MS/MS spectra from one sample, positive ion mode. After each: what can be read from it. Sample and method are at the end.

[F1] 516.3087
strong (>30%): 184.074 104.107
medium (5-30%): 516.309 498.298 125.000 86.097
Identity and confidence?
lysophosphatidylcholine; LPC 18:4; C26H46NO7P; [M+H]+. Retention time: 572 s.
Assigned peaks: 516.309 precursor; 498.298 C26H45NO6P+ (H2O lost); 184.074 C5H15NO4P+; 125.000 C2H6O4P+; 104.107 C5H14NO+; 86.097 C5H12N+

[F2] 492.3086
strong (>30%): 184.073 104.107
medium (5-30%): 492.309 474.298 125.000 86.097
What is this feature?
Level 3: LPC 16:2 | C24H46NO7P | [M+H]+. Retention time: 572 s.
Assigned peaks: 492.309 precursor; 474.298 C24H45NO6P+ (H2O lost); 184.073 C5H15NO4P+; 125.000 C2H6O4P+; 104.107 C5H14NO+; 86.097 C5H12N+

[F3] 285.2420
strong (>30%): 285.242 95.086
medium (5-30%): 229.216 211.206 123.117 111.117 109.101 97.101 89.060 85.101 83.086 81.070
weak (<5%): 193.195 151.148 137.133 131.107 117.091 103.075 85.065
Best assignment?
Ion formula C17H33O3+; adduct and structure open. Retention time: 575 s.
Assigned peaks: 285.242 precursor; 229.216 C14H29O2+ (C3H4O lost); 211.206 C14H27O+ (C3H6O2 lost); 137.133 C10H17+ (C7H16O3 lost); 123.117 C9H15+ (C8H18O3 lost); 117.091 C6H13O2+ (C11H20O lost); 111.117 C8H15+ (C9H18O3 lost); 109.101 C8H13+ (C9H20O3 lost); 103.075 C5H11O2+ (C12H22O lost); 97.101 C7H13+ (C10H20O3 lost); 95.086 C7H11+ (C10H22O3 lost); 85.101 C6H13+; 83.086 C6H11+; 81.070 C6H9+

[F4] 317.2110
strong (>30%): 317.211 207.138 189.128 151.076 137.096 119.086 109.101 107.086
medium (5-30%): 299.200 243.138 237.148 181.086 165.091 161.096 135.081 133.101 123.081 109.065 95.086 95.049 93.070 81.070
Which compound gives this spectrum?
Ion formula C20H29O3+; adduct and structure open. Retention time: 576 s.
Assigned peaks: 317.211 precursor; 299.200 C20H27O2+ (H2O lost); 243.138 C16H19O2+ (C4H10O lost); 237.148 C14H21O3+ (C6H8 lost); 207.138 C13H19O2+ (C7H10O lost); 189.128 C13H17O+ (C7H12O2 lost); 181.086 C10H13O3+ (C10H16 lost); 165.091 C10H13O2+ (C10H16O lost); 161.096 C11H13O+ (C9H16O2 lost); 151.076 C9H11O2+ (C11H18O lost); 137.096 C9H13O+ (C11H16O2 lost); 135.081 C9H11O+ (C11H18O2 lost); 133.101 C10H13+ (C10H16O3 lost); 123.081 C8H11O+ (C12H18O2 lost); 119.086 C9H11+ (C11H18O3 lost); 109.101 C8H13+; 109.065 C7H9O+; 107.086 C8H11+; 95.086 C7H11+; 95.049 C6H7O+; 93.070 C7H9+; 81.070 C6H9+

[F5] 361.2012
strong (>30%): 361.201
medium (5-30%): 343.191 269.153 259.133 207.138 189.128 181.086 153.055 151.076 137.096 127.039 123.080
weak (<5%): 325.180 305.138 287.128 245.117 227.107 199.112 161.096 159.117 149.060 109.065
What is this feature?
Ion formula C21H29O5+; adduct and structure open. Retention time: 577 s.
Assigned peaks: 361.201 precursor; 343.191 C21H27O4+ (H2O lost); 325.180 C21H25O3+ (2 H2O lost); 305.138 C17H21O5+ (C4H8 lost); 287.128 C17H19O4+ (C4H10O lost); 269.153 C18H21O2+ (C3H8O3 lost); 259.133 C16H19O3+ (C5H10O2 lost); 245.117 C15H17O3+ (C6H12O2 lost); 227.107 C15H15O2+ (C6H14O3 lost); 207.138 C13H19O2+ (C8H10O3 lost); 199.112 C14H15O+ (C7H14O4 lost); 189.128 C13H17O+ (C8H12O4 lost); 181.086 C10H13O3+ (C11H16O2 lost); 161.096 C11H13O+; 159.117 C12H15+; 153.055 C8H9O3+; 151.076 C9H11O2+; 149.060 C9H9O2+; 137.096 C9H13O+; 127.039 C6H7O3+; 123.080 C8H11O+; 109.065 C7H9O+

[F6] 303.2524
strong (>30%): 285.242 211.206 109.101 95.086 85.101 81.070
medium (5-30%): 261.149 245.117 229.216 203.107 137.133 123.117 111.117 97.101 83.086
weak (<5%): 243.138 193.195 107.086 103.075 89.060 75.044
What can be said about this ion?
Tentative: MG 14:0 (C17H34O4, [M+H]+). Compound class: monoacylglycerol. Retention time: 580 s.
Assigned peaks: 285.242 C17H33O3+ (H2O lost); 229.216 C14H29O2+ (C3H6O2 lost); 211.206 C14H27O+ (C3H8O3 lost); 193.195 C14H25+ (C3H10O4 lost); 137.133 C10H17+ (C7H18O4 lost); 123.117 C9H15+ (C8H20O4 lost); 111.117 C8H15+ (C9H20O4 lost); 109.101 C8H13+ (C9H22O4 lost); 97.101 C7H13+; 95.086 C7H11+; 85.101 C6H13+; 83.086 C6H11+; 81.070 C6H9+; 75.044 C3H7O2+

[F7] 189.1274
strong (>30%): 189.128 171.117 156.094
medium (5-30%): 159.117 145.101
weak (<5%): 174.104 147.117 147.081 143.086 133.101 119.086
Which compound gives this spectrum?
Ion formula C13H17O+; adduct and structure open. Retention time: 589 s.
Assigned peaks: 189.128 precursor; 171.117 C13H15+ (H2O lost); 159.117 C12H15+ (CH2O lost); 156.094 C12H12+•; 147.117 C11H15+ (C2H2O lost); 147.081 C10H11O+ (C3H6 lost); 145.101 C11H13+ (C2H4O lost); 143.086 C11H11+ (C2H6O lost)

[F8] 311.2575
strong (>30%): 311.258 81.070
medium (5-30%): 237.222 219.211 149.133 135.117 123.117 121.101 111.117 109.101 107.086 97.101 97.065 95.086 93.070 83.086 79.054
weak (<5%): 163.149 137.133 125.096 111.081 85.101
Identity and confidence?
Ion formula C19H35O3+; adduct and structure open. Likely class: Glycerolipids. Possibly formed in the source. Retention time: 592 s.
Assigned peaks: 311.258 precursor; 237.222 C16H29O+ (C3H6O2 lost); 219.211 C16H27+ (C3H8O3 lost); 163.149 C12H19+ (C7H16O3 lost); 149.133 C11H17+ (C8H18O3 lost); 137.133 C10H17+ (C9H18O3 lost); 135.117 C10H15+ (C9H20O3 lost); 125.096 C8H13O+ (C11H22O2 lost); 123.117 C9H15+ (C10H20O3 lost); 121.101 C9H13+ (C10H22O3 lost); 111.117 C8H15+; 111.081 C7H11O+; 109.101 C8H13+; 107.086 C8H11+; 97.101 C7H13+; 97.065 C6H9O+; 95.086 C7H11+; 93.070 C7H9+; 85.101 C6H13+; 83.086 C6H11+; 81.070 C6H9+; 79.054 C6H7+

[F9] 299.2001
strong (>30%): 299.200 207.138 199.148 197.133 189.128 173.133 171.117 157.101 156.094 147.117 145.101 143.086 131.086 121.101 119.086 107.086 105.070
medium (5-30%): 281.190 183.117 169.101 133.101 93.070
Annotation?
Ion formula C20H27O2+; adduct and structure open. Retention time: 597 s.
Assigned peaks: 299.200 precursor; 281.190 C20H25O+ (H2O lost); 207.138 C13H19O2+ (C7H8 lost); 199.148 C15H19+ (C5H8O2 lost); 197.133 C15H17+ (C5H10O2 lost); 189.128 C13H17O+ (C7H10O lost); 183.117 C14H15+ (C6H12O2 lost); 173.133 C13H17+ (C7H10O2 lost); 171.117 C13H15+ (C7H12O2 lost); 169.101 C13H13+ (C7H14O2 lost); 157.101 C12H13+ (C8H14O2 lost); 156.094 C12H12+•; 147.117 C11H15+ (C9H12O2 lost); 145.101 C11H13+ (C9H14O2 lost); 143.086 C11H11+ (C9H16O2 lost); 133.101 C10H13+ (C10H14O2 lost); 131.086 C10H11+ (C10H16O2 lost); 121.101 C9H13+ (C11H14O2 lost); 119.086 C9H11+ (C11H16O2 lost); 107.086 C8H11+ (C12H16O2 lost); 105.070 C8H9+ (C12H18O2 lost); 93.070 C7H9+

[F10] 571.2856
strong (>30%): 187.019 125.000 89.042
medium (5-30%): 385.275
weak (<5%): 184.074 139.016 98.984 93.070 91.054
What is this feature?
No annotation. Retention time: 598 s.

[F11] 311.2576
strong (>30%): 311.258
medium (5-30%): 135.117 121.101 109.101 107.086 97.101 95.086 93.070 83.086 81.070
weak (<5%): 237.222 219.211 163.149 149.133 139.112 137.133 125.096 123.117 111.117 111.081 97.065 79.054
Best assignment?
Ion formula C19H35O3+; adduct and structure open. Likely class: Glycerolipids. Retention time: 603 s.
Assigned peaks: 311.258 precursor; 237.222 C16H29O+ (C3H6O2 lost); 219.211 C16H27+ (C3H8O3 lost); 163.149 C12H19+ (C7H16O3 lost); 149.133 C11H17+ (C8H18O3 lost); 139.112 C9H15O+ (C10H20O2 lost); 137.133 C10H17+ (C9H18O3 lost); 135.117 C10H15+ (C9H20O3 lost); 125.096 C8H13O+ (C11H22O2 lost); 123.117 C9H15+ (C10H20O3 lost); 121.101 C9H13+ (C10H22O3 lost); 111.117 C8H15+; 111.081 C7H11O+; 109.101 C8H13+; 107.086 C8H11+; 97.101 C7H13+; 97.065 C6H9O+; 95.086 C7H11+; 93.070 C7H9+; 83.086 C6H11+; 81.070 C6H9+; 79.054 C6H7+

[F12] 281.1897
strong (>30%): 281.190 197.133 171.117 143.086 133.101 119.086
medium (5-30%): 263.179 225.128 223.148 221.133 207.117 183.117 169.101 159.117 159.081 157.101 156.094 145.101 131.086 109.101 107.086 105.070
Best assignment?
Ion formula C20H25O+; adduct and structure open. Retention time: 605 s.
Assigned peaks: 281.190 precursor; 263.179 C20H23+ (H2O lost); 225.128 C16H17O+ (C4H8 lost); 223.148 C17H19+ (C3H6O lost); 221.133 C17H17+ (C3H8O lost); 207.117 C16H15+ (C4H10O lost); 197.133 C15H17+ (C5H8O lost); 183.117 C14H15+ (C6H10O lost); 171.117 C13H15+ (C7H10O lost); 169.101 C13H13+ (C7H12O lost); 159.117 C12H15+ (C8H10O lost); 159.081 C11H11O+ (C9H14 lost); 157.101 C12H13+ (C8H12O lost); 156.094 C12H12+•; 145.101 C11H13+ (C9H12O lost); 143.086 C11H11+ (C9H14O lost); 133.101 C10H13+ (C10H12O lost); 131.086 C10H11+ (C10H14O lost); 119.086 C9H11+ (C11H14O lost); 109.101 C8H13+ (C12H12O lost); 107.086 C8H11+ (C12H14O lost); 105.070 C8H9+ (C12H16O lost)

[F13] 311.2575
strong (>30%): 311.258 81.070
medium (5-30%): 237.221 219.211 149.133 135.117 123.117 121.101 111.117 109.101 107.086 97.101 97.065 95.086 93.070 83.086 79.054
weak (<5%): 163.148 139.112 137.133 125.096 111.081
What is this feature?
Ion formula C19H35O3+; adduct and structure open. Likely class: Glycerolipids. Retention time: 608 s.
Assigned peaks: 311.258 precursor; 237.221 C16H29O+ (C3H6O2 lost); 219.211 C16H27+ (C3H8O3 lost); 163.148 C12H19+ (C7H16O3 lost); 149.133 C11H17+ (C8H18O3 lost); 139.112 C9H15O+ (C10H20O2 lost); 137.133 C10H17+ (C9H18O3 lost); 135.117 C10H15+ (C9H20O3 lost); 125.096 C8H13O+ (C11H22O2 lost); 123.117 C9H15+ (C10H20O3 lost); 121.101 C9H13+ (C10H22O3 lost); 111.117 C8H15+; 111.081 C7H11O+; 109.101 C8H13+; 107.086 C8H11+; 97.101 C7H13+; 97.065 C6H9O+; 95.086 C7H11+; 93.070 C7H9+; 83.086 C6H11+; 81.070 C6H9+; 79.054 C6H7+

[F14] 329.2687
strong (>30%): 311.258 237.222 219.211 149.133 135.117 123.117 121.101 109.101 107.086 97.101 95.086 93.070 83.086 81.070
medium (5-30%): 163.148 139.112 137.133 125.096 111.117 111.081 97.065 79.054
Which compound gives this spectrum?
Ion formula C19H37O4+; adduct and structure open. Likely class: Glycerolipids. Retention time: 613 s.
Assigned peaks: 311.258 C19H35O3+ (H2O lost); 237.222 C16H29O+ (C3H8O3 lost); 219.211 C16H27+ (C3H10O4 lost); 163.148 C12H19+ (C7H18O4 lost); 149.133 C11H17+ (C8H20O4 lost); 139.112 C9H15O+ (C10H22O3 lost); 137.133 C10H17+ (C9H20O4 lost); 135.117 C10H15+ (C9H22O4 lost); 125.096 C8H13O+; 123.117 C9H15+; 121.101 C9H13+; 111.117 C8H15+; 111.081 C7H11O+; 109.101 C8H13+; 107.086 C8H11+; 97.101 C7H13+; 97.065 C6H9O+; 95.086 C7H11+; 93.070 C7H9+; 83.086 C6H11+; 81.070 C6H9+; 79.054 C6H7+

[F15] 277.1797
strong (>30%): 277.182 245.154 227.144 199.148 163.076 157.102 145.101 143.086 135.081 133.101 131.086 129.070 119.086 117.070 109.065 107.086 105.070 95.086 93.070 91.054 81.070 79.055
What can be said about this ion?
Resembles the [M+H-H2O]+ spectrum of 12,15-dihydroxy-7-methyl-8-oxabicyclo[11.3.0]hexadeca-2,10-dien-9-one (CC1CCCC=CC2CC(O)CC2C(O)C=CC(=O)O1, m/z 263.1642); the precursor differs by +CH2. That gives C17H25O3+. The link is tentative. Retention time: 617 s.
Assigned peaks: 277.182 precursor; 245.154 C16H21O2+ (CH4O lost); 227.144 C16H19O+ (CH6O2 lost); 199.148 C15H19+ (C2H6O3 lost); 163.076 C10H11O2+ (C7H14O lost); 157.102 C12H13+ (C5H12O3 lost); 145.101 C11H13+ (C6H12O3 lost); 143.086 C11H11+ (C6H14O3 lost); 135.081 C9H11O+ (C8H14O2 lost); 133.101 C10H13+ (C7H12O3 lost); 131.086 C10H11+ (C7H14O3 lost); 129.070 C10H9+ (C7H16O3 lost); 119.086 C9H11+ (C8H14O3 lost); 117.070 C9H9+ (C8H16O3 lost); 109.065 C7H9O+ (C10H16O2 lost); 107.086 C8H11+ (C9H14O3 lost); 105.070 C8H9+ (C9H16O3 lost); 95.086 C7H11+ (C10H14O3 lost); 93.070 C7H9+ (C10H16O3 lost); 91.054 C7H7+ (C10H18O3 lost); 81.070 C6H9+ (C11H16O3 lost); 79.055 C6H7+ (C11H18O3 lost)

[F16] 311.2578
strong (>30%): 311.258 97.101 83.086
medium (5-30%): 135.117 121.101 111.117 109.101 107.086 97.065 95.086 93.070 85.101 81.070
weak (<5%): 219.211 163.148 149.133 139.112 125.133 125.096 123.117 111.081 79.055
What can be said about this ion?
Ion formula C19H35O3+; adduct and structure open. Likely class: Glycerolipids. Retention time: 621 s.
Assigned peaks: 311.258 precursor; 219.211 C16H27+ (C3H8O3 lost); 163.148 C12H19+ (C7H16O3 lost); 149.133 C11H17+ (C8H18O3 lost); 139.112 C9H15O+ (C10H20O2 lost); 135.117 C10H15+ (C9H20O3 lost); 125.133 C9H17+ (C10H18O3 lost); 125.096 C8H13O+ (C11H22O2 lost); 123.117 C9H15+ (C10H20O3 lost); 121.101 C9H13+ (C10H22O3 lost); 111.117 C8H15+; 111.081 C7H11O+; 109.101 C8H13+; 107.086 C8H11+; 97.101 C7H13+; 97.065 C6H9O+; 95.086 C7H11+; 93.070 C7H9+; 85.101 C6H13+; 83.086 C6H11+; 81.070 C6H9+; 79.055 C6H7+

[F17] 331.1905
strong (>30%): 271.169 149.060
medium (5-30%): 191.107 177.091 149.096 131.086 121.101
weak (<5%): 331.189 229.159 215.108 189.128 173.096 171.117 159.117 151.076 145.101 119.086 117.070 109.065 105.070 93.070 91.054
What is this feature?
Ion formula C20H27O4+; adduct and structure open. Retention time: 623 s.
Assigned peaks: 331.189 precursor; 271.169 C18H23O2+ (C2H4O2 lost); 229.159 C16H21O+ (C4H6O3 lost); 191.107 C12H15O2+ (C8H12O2 lost); 177.091 C11H13O2+ (C9H14O2 lost); 149.096 C10H13O+ (C10H14O3 lost); 149.060 C9H9O2+ (C11H18O2 lost); 131.086 C10H11+; 121.101 C9H13+; 93.070 C7H9+; 91.054 C7H7+

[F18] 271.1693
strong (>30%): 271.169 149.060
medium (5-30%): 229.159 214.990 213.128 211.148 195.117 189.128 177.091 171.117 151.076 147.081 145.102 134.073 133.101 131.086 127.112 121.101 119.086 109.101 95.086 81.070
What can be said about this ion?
Ion formula C18H23O2+; adduct and structure open. Retention time: 623 s.
Assigned peaks: 271.169 precursor; 229.159 C16H21O+ (C2H2O lost); 213.128 C15H17O+ (C3H6O lost); 211.148 C16H19+ (C2H4O2 lost); 195.117 C15H15+ (C3H8O2 lost); 189.128 C13H17O+ (C5H6O lost); 177.091 C11H13O2+ (C7H10 lost); 171.117 C13H15+ (C5H8O2 lost); 151.076 C9H11O2+ (C9H12 lost); 149.060 C9H9O2+ (C9H14 lost); 147.081 C10H11O+ (C8H12O lost); 145.102 C11H13+ (C7H10O2 lost); 134.073 C9H10O+•; 133.101 C10H13+ (C8H10O2 lost); 131.086 C10H11+ (C8H12O2 lost); 127.112 C8H15O+ (C10H8O lost); 121.101 C9H13+ (C9H10O2 lost); 119.086 C9H11+ (C9H12O2 lost); 109.101 C8H13+ (C10H10O2 lost); 95.086 C7H11+ (C11H12O2 lost); 81.070 C6H9+ (C12H14O2 lost)

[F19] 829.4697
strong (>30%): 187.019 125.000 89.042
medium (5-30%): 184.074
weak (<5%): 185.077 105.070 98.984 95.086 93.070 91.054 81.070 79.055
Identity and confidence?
No annotation. Retention time: 625 s.

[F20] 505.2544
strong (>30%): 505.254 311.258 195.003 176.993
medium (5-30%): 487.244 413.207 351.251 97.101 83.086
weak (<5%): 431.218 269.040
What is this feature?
[M+Na]+ of LPG 16:1, C22H43O9P. Retention time: 628 s.
Assigned peaks: 505.254 precursor; 487.244 C22H41NaO8P+ (H2O lost); 431.218 C19H37NaO7P+ (C3H6O2 lost); 413.207 C19H35NaO6P+ (C3H8O3 lost); 351.251 C19H36NaO4+ (C3H7O5P lost); 311.258 C19H35O3+ (C3H8NaO6P lost); 195.003 C3H9NaO6P+; 176.993 C3H7NaO5P+; 97.101 C7H13+; 83.086 C6H11+

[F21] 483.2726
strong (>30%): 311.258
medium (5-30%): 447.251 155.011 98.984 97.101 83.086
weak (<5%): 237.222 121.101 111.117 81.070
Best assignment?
Likely formula C22H43O9P ([M+H]+, ion C22H44O9P+). Likely class: Glycerophospholipids. Retention time: 629 s.
Assigned peaks: 447.251 C22H40O7P+ (2 H2O lost); 311.258 C19H35O3+ (C3H9O6P lost); 237.222 C16H29O+; 155.011 C3H8O5P+; 98.984 H4O4P+; 97.101 C7H13+; 83.086 C6H11+

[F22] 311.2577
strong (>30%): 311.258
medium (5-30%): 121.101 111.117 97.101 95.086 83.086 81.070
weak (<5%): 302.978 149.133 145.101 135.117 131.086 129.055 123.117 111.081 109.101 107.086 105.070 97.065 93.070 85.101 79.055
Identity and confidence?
Ion formula C19H35O3+; adduct and structure open. Likely class: Glycerolipids. Retention time: 630 s.
Assigned peaks: 311.258 precursor; 149.133 C11H17+ (C8H18O3 lost); 145.101 C11H13+ (C8H22O3 lost); 135.117 C10H15+ (C9H20O3 lost); 131.086 C10H11+ (C9H24O3 lost); 129.055 C6H9O3+ (C13H26 lost); 123.117 C9H15+ (C10H20O3 lost); 121.101 C9H13+ (C10H22O3 lost); 111.117 C8H15+; 111.081 C7H11O+; 109.101 C8H13+; 107.086 C8H11+; 105.070 C8H9+; 97.101 C7H13+; 97.065 C6H9O+; 95.086 C7H11+; 93.070 C7H9+; 85.101 C6H13+; 83.086 C6H11+; 81.070 C6H9+; 79.055 C6H7+

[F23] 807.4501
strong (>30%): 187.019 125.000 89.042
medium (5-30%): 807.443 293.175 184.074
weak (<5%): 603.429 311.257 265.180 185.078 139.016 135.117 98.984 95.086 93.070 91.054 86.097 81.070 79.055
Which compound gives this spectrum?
No annotation. Retention time: 630 s.

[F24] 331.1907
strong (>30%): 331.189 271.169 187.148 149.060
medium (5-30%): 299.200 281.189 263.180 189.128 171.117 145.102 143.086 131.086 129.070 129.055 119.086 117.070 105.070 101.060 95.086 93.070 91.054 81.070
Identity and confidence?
Ion formula C20H27O4+; adduct and structure open. Retention time: 632 s.
Assigned peaks: 331.189 precursor; 271.169 C18H23O2+ (C2H4O2 lost); 189.128 C13H17O+ (C7H10O3 lost); 187.148 C14H19+ (C6H8O4 lost); 171.117 C13H15+ (C7H12O4 lost); 149.060 C9H9O2+ (C11H18O2 lost); 145.102 C11H13+ (C9H14O4 lost); 143.086 C11H11+ (C9H16O4 lost); 131.086 C10H11+; 129.070 C10H9+; 129.055 C6H9O3+; 119.086 C9H11+; 117.070 C9H9+; 105.070 C8H9+; 101.060 C5H9O2+; 95.086 C7H11+; 93.070 C7H9+; 91.054 C7H7+; 81.070 C6H9+

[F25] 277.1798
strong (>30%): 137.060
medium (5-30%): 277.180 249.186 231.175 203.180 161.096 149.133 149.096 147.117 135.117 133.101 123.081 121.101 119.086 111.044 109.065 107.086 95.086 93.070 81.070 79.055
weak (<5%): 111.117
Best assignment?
Ion formula C17H25O3+; adduct and structure open. Retention time: 641 s.
Assigned peaks: 277.180 precursor; 249.186 C16H25O2+ (CO lost); 231.175 C16H23O+ (CH2O2 lost); 203.180 C15H23+ (C2H2O3 lost); 161.096 C11H13O+ (C6H12O2 lost); 149.133 C11H17+ (C6H8O3 lost); 149.096 C10H13O+ (C7H12O2 lost); 147.117 C11H15+ (C6H10O3 lost); 137.060 C8H9O2+ (C9H16O lost); 135.117 C10H15+ (C7H10O3 lost); 133.101 C10H13+ (C7H12O3 lost); 123.081 C8H11O+ (C9H14O2 lost); 121.101 C9H13+ (C8H12O3 lost); 119.086 C9H11+ (C8H14O3 lost); 111.117 C8H15+ (C9H10O3 lost); 111.044 C6H7O2+ (C11H18O lost); 109.065 C7H9O+ (C10H16O2 lost); 107.086 C8H11+ (C9H14O3 lost); 95.086 C7H11+ (C10H14O3 lost); 93.070 C7H9+ (C10H16O3 lost); 81.070 C6H9+ (C11H16O3 lost); 79.055 C6H7+ (C11H18O3 lost)

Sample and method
Species: Pseudo-nitzschia delicatissima
MS platform: Q-Exactive
Material: culture dissolved organic matter
Extract: unfiltered
Project: Pseudonitzschia Metabolomes
